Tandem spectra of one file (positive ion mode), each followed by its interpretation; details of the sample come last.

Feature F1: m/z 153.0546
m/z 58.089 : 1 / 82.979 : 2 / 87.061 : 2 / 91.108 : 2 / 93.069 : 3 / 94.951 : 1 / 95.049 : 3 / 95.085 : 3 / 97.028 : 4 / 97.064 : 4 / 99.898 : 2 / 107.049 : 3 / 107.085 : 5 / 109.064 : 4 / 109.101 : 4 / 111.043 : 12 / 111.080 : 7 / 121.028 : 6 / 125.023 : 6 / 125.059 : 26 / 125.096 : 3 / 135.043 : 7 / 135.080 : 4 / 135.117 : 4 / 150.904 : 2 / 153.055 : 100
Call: The ion is C8H9O3+. Retention time: 0.6 min.
Assigned peaks: m/z 153.055 C8H9O3+ (precursor); m/z 135.043 C8H7O2+ loss of H2O; m/z 125.059 C7H9O2+ loss of CO; m/z 125.023 C6H5O3+ loss of C2H4; m/z 121.028 C7H5O2+ loss of CH4O; m/z 111.043 C6H7O2+ loss of C2H2O; m/z 109.064 C7H9O+ loss of CO2; m/z 107.049 C7H7O+ loss of CH2O2; m/z 97.064 C6H9O+ loss of C2O2; m/z 97.028 C5H5O2+ loss of C3H4O; m/z 95.049 C6H7O+ loss of C2H2O2

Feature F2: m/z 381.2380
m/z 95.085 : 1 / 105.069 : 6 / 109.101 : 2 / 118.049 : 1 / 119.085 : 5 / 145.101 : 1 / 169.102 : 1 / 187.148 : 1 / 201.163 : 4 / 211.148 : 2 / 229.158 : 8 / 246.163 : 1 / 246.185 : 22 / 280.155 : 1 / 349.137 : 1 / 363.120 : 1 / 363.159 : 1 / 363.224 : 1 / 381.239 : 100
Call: C20H33N2O5+ fits the precursor and fragments; [M+H]+ of C20H32N2O5. Structure not assigned. Retention time: 0.7 min.
Assigned peaks: m/z 381.239 C20H33N2O5+ (precursor); m/z 246.185 C16H24NO+; m/z 229.158 C16H21O+; m/z 201.163 C15H21+; m/z 119.085 C9H11+; m/z 118.049 C4H8NO3+; m/z 109.101 C8H13+; m/z 105.069 C8H9+; m/z 95.085 C7H11+

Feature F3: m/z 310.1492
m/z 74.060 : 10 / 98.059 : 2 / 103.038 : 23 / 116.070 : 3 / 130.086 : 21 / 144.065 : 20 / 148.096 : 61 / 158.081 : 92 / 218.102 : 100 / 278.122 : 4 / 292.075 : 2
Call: Likely formula C12H23NO8 ([M+H]+, ion C12H24NO8+). Retention time: 1.0 min.
Chance of each structure for C12H23NO8 [M+H]+: COC1OC(CC2(CO)NCC(O)C2O)C(O)C(O)C1O (0.07); COC1OC(CN2CC(O)C(O)C2CO)C(O)C(O)C1O (0.05); not listed (0.88)
Assigned peaks: m/z 218.102 C9H16NO5+ loss of C3H8O3; m/z 158.081 C7H12NO3+; m/z 148.096 C6H14NO3+; m/z 144.065 C6H10NO3+; m/z 130.086 C6H12NO2+; m/z 103.038 C4H7O3+; m/z 74.060 C3H8NO+

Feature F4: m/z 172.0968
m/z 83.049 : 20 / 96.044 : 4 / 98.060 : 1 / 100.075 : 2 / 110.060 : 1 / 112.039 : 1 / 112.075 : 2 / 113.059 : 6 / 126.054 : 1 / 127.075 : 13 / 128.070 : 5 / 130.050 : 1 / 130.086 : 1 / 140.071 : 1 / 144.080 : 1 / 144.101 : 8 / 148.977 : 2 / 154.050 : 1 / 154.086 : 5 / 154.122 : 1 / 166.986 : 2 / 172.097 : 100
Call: Ion formula probably C8H14NO3+. Retention time: 1.5 min.
Assigned peaks: m/z 172.097 C8H14NO3+ (precursor); m/z 154.086 C8H12NO2+ loss of H2O; m/z 144.101 C7H14NO2+ loss of CO; m/z 140.071 C7H10NO2+ loss of CH4O; m/z 130.086 C6H12NO2+ loss of C2H2O; m/z 130.050 C5H8NO3+ loss of C3H6; m/z 128.070 C6H10NO2+ loss of C2H4O; m/z 127.075 C7H11O2+ loss of CH3NO; m/z 113.059 C6H9O2+ loss of C2H5NO; m/z 112.075 C6H10NO+ loss of C2H4O2; m/z 110.060 C6H8NO+ loss of C2H6O2; m/z 100.075 C5H10NO+ loss of C3H4O2; m/z 98.060 C5H8NO+ loss of C3H6O2; m/z 96.044 C5H6NO+ loss of C3H8O2; m/z 83.049 C5H7O+ loss of C3H7NO2

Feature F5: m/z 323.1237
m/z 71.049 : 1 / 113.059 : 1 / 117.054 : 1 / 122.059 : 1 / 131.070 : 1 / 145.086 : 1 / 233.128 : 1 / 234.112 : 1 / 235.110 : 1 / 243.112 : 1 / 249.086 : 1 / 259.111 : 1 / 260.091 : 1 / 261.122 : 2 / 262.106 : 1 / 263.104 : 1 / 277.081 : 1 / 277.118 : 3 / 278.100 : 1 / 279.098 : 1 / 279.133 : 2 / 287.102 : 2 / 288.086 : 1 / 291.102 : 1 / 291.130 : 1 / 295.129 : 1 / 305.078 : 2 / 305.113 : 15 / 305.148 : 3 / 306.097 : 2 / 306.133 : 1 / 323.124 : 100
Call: The ion is C15H19N2O6+. Retention time: 1.8 min.
Assigned peaks: m/z 323.124 C15H19N2O6+ (precursor); m/z 306.097 C15H16NO6+ loss of NH3; m/z 305.113 C15H17N2O5+ loss of H2O; m/z 287.102 C15H15N2O4+ loss of 2 H2O; m/z 279.133 C14H19N2O4+ loss of CO2; m/z 277.118 C14H17N2O4+ loss of CH2O2; m/z 277.081 C13H13N2O5+ loss of C2H6O; m/z 261.122 C14H17N2O3+ loss of CH2O3; m/z 260.091 C14H14NO4+ loss of CH5NO2; m/z 234.112 C13H16NO3+ loss of C2H3NO3; m/z 233.128 C13H17N2O2+ loss of C2H2O4; m/z 145.086 C7H13O3+; m/z 131.070 C6H11O3+; m/z 117.054 C5H9O3+; m/z 113.059 C6H9O2+; m/z 71.049 C4H7O+

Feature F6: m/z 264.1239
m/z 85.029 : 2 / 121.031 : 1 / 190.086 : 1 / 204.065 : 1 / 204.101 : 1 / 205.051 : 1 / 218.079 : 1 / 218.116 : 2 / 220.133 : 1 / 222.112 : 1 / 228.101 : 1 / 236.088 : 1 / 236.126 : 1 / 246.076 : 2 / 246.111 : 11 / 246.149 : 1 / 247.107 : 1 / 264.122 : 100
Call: Unknown. Retention time: 1.9 min.

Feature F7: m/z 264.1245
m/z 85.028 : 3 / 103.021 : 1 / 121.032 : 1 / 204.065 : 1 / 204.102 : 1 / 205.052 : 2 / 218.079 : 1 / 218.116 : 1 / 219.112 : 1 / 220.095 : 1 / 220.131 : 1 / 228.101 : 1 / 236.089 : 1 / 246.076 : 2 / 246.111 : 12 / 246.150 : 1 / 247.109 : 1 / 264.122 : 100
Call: Unassigned. Retention time: 1.9 min.

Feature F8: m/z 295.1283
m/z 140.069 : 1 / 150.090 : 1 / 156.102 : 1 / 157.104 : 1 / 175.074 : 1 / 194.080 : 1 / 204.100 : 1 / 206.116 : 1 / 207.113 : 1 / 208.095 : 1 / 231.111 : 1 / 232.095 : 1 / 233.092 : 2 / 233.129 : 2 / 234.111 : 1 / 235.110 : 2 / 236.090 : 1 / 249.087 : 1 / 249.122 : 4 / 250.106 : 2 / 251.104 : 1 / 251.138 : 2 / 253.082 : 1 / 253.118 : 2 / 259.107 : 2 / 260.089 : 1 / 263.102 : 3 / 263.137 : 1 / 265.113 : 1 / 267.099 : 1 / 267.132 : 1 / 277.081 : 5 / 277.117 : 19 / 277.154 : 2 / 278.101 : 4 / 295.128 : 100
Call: The ion is C14H19N2O5+. Retention time: 2.0 min.
Assigned peaks: m/z 295.128 C14H19N2O5+ (precursor); m/z 278.101 C14H16NO5+ loss of NH3; m/z 277.117 C14H17N2O4+ loss of H2O; m/z 267.132 C13H19N2O4+ loss of CO; m/z 263.102 C13H15N2O4+ loss of CH4O; m/z 259.107 C14H15N2O3+ loss of 2 H2O; m/z 251.138 C13H19N2O3+ loss of CO2; m/z 250.106 C13H16NO4+ loss of CH3NO; m/z 249.122 C13H17N2O3+ loss of CH2O2; m/z 236.090 C12H14NO4+ loss of C2H5NO; m/z 233.092 C12H13N2O3+ loss of C2H6O2; m/z 232.095 C13H14NO3+ loss of CH5NO2; m/z 231.111 C13H15N2O2+ loss of CH2O2 + H2O; m/z 206.116 C12H16NO2+ loss of C2H3NO3; m/z 156.102 C8H14NO2+; m/z 140.069 C7H10NO2+

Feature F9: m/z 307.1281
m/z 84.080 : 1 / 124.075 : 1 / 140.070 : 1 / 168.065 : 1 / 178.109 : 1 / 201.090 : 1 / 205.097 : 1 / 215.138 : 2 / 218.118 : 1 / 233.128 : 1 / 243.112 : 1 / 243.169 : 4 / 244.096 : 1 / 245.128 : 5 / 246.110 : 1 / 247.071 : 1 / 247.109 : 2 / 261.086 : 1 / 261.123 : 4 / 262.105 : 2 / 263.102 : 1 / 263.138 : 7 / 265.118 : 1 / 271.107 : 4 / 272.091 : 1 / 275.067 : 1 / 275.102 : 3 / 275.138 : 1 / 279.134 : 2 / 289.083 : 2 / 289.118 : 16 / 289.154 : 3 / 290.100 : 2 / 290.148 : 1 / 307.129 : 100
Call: The ion is C15H19N2O5+. Retention time: 2.4 min.
Assigned peaks: m/z 307.129 C15H19N2O5+ (precursor); m/z 289.118 C15H17N2O4+ loss of H2O; m/z 279.134 C14H19N2O4+ loss of CO; m/z 275.102 C14H15N2O4+ loss of CH4O; m/z 271.107 C15H15N2O3+ loss of 2 H2O; m/z 265.118 C13H17N2O4+ loss of C2H2O; m/z 263.138 C14H19N2O3+ loss of CO2; m/z 263.102 C13H15N2O4+ loss of C2H4O; m/z 262.105 C14H16NO4+ loss of CH3NO; m/z 261.123 C14H17N2O3+ loss of CH2O2; m/z 261.086 C13H13N2O4+ loss of C2H6O; m/z 245.128 C14H17N2O2+ loss of CH2O3; m/z 244.096 C14H14NO3+ loss of CH5NO2; m/z 218.118 C13H16NO2+ loss of C2H3NO3; m/z 140.070 C7H10NO2+; m/z 124.075 C7H10NO+; m/z 84.080 C5H10N+

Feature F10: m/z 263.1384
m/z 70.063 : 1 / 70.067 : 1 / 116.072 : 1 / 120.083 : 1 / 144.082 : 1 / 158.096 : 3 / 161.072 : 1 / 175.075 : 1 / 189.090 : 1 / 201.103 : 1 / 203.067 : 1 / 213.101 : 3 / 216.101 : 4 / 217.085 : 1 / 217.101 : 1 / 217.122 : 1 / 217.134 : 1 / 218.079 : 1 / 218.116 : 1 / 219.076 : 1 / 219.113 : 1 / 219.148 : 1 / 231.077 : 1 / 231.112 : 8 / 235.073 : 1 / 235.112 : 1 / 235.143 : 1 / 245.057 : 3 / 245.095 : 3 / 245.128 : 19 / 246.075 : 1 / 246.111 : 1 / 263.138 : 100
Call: The ion is C14H19N2O3+. Retention time: 2.7 min.
Assigned peaks: m/z 263.138 C14H19N2O3+ (precursor); m/z 246.111 C14H16NO3+ loss of NH3; m/z 245.128 C14H17N2O2+ loss of H2O; m/z 235.143 C13H19N2O2+ loss of CO; m/z 231.112 C13H15N2O2+ loss of CH4O; m/z 219.148 C13H19N2O+ loss of CO2; m/z 219.076 C11H11N2O3+ loss of C3H8; m/z 216.101 C13H14NO2+ loss of CH5NO; m/z 213.101 C13H13N2O+ loss of CH6O2; m/z 158.096 C11H12N+

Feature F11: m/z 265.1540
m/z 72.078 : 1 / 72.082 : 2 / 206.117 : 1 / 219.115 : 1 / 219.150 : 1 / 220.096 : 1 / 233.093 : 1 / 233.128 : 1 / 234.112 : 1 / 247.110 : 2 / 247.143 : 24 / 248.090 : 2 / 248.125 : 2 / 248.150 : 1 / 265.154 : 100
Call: The ion is C14H21N2O3+. Retention time: 2.8 min.
Chance of each structure for C14H20N2O3 [M+H]+: CC(C)C(NC(=O)CNCc1ccccc1)C(=O)O (0.05); Phenylalanylvaline, CC(C)C(NC(=O)C(N)Cc1ccccc1)C(=O)O (0.04); Valylphenylalanine, CC(C)C(N)C(=O)NC(Cc1ccccc1)C(=O)O (0.04); not listed (0.87)
Assigned peaks: m/z 265.154 C14H21N2O3+ (precursor); m/z 247.143 C14H19N2O2+ loss of H2O

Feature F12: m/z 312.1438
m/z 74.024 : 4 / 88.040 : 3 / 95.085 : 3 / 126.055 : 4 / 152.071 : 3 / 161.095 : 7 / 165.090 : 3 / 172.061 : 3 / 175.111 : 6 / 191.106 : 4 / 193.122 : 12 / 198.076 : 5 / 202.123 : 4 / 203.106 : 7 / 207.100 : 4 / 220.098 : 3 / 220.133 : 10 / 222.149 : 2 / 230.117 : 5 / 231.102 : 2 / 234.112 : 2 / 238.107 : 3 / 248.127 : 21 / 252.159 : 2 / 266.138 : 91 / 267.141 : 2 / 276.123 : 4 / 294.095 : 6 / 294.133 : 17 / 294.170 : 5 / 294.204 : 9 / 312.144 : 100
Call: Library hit: 3-Pyrrolidineacetic acid, 2-carboxy-4-[(1Z,3E,5R)-5-carboxy-1-methyl-1,3-hexadien-1-yl]-, (2S,3S,4S)-; C15H21NO6; [M+H]+; CC(=CC=CC(C)C(=O)O)C1CNC(C(=O)O)C1CC(=O)O. Belongs to Organic acids and derivatives > Carboxylic acids and derivatives. Retention time: 3.0 min.
Assigned peaks: m/z 312.144 C15H22NO6+ (precursor); m/z 294.133 C15H20NO5+ loss of H2O; m/z 266.138 C14H20NO4+ loss of CH2O2; m/z 248.127 C14H18NO3+ loss of CH2O2 + H2O; m/z 230.117 C14H16NO2+ loss of CH6O4; m/z 220.133 C13H18NO2+ loss of C2H4O4; m/z 203.106 C13H15O2+; m/z 198.076 C9H12NO4+; m/z 193.122 C12H17O2+; m/z 191.106 C12H15O2+; m/z 175.111 C12H15O+; m/z 161.095 C11H13O+; m/z 126.055 C6H8NO2+; m/z 95.085 C7H11+; m/z 88.040 C3H6NO2+; m/z 74.024 C2H4NO2+

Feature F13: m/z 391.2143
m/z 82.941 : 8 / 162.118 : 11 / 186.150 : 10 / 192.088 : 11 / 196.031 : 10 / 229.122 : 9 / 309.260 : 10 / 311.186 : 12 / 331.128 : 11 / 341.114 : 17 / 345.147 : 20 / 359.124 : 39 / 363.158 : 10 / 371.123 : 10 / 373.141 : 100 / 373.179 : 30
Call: Unassigned. Retention time: 3.2 min.

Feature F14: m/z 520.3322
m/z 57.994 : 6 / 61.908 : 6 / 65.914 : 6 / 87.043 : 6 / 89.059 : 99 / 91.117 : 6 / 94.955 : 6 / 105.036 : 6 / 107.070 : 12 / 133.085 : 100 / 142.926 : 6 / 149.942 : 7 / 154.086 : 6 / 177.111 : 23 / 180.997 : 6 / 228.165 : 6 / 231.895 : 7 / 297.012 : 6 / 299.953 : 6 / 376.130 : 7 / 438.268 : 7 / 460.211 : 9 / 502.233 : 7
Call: [M+NH4]+ of C22H46O12: undecaethylene glycol, OCCOCCOCCOCCOCCOCCOCCOCCOCCOCCOCCO. Likely class: Organooxygen compounds. Retention time: 3.8 min.
Chance of each structure for C22H46O12 [M+NH4]+: undecaethylene glycol, OCCOCCOCCOCCOCCOCCOCCOCCOCCOCCOCCO (0.91); not listed (0.09)
Assigned peaks: m/z 438.268 C20H40NO9+ loss of C2H10O3; m/z 180.997 C4H5O8+; m/z 177.111 C8H17O4+ (*CCOCCOCCOCCO); m/z 154.086 C8H12NO2+; m/z 133.085 C6H13O3+ (*CCOCCOCCO); m/z 107.070 C4H11O3+ (*OCCOCCO); m/z 89.059 C4H9O2+ (*CCOCCO); m/z 87.043 C4H7O2+

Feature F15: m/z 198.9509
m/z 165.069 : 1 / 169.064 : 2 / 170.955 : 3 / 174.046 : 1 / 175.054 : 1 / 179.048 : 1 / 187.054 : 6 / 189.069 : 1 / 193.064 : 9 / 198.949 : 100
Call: No annotation. Retention time: 4.0 min.

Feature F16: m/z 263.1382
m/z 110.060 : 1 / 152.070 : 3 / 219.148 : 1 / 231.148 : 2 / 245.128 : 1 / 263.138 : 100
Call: Formula only (level 4): ion C14H19N2O3+; adduct uncertain. Retention time: 4.2 min.
Assigned peaks: m/z 263.138 C14H19N2O3+ (precursor); m/z 245.128 C14H17N2O2+ loss of H2O; m/z 219.148 C13H19N2O+ loss of CO2; m/z 152.070 C8H10NO2+; m/z 110.060 C6H8NO+

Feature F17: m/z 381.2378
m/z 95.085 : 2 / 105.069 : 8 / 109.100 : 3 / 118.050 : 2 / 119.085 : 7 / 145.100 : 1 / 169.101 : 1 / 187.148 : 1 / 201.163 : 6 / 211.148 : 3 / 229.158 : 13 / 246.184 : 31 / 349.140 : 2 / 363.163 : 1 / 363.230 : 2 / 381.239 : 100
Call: Ion C20H33N2O5+; neutral C20H32N2O5, RDBE 6; structure open. Retention time: 4.6 min.
Assigned peaks: m/z 381.239 C20H33N2O5+ (precursor); m/z 246.184 C16H24NO+; m/z 229.158 C16H21O+; m/z 201.163 C15H21+; m/z 187.148 C14H19+; m/z 119.085 C9H11+; m/z 118.050 C4H8NO3+; m/z 109.100 C8H13+; m/z 105.069 C8H9+; m/z 95.085 C7H11+

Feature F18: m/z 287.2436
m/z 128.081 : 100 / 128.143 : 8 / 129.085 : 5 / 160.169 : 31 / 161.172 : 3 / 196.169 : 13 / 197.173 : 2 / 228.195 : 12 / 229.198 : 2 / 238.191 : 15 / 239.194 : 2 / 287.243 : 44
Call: Likely formula C14H30N4O2 ([M+H]+, ion C14H31N4O2+). Retention time: 5.3 min.
Assigned peaks: m/z 287.243 C14H31N4O2+ (precursor); m/z 238.191 C13H24N3O+ loss of CH7NO; m/z 228.195 C13H26NO2+ loss of CH5N3; m/z 196.169 C12H22NO+ loss of C2H9N3O; m/z 160.169 C9H22NO+; m/z 128.143 C8H18N+; m/z 128.081 C5H10N3O+

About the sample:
Source given for the study: environmental samples
Acquired on: LTQ Orbitrap Elite
Method: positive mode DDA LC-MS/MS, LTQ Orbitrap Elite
Material: seawater dissolved organic matter
Setting: coastal pier, diel sampling
Extract: PPL solid-phase extraction
Study: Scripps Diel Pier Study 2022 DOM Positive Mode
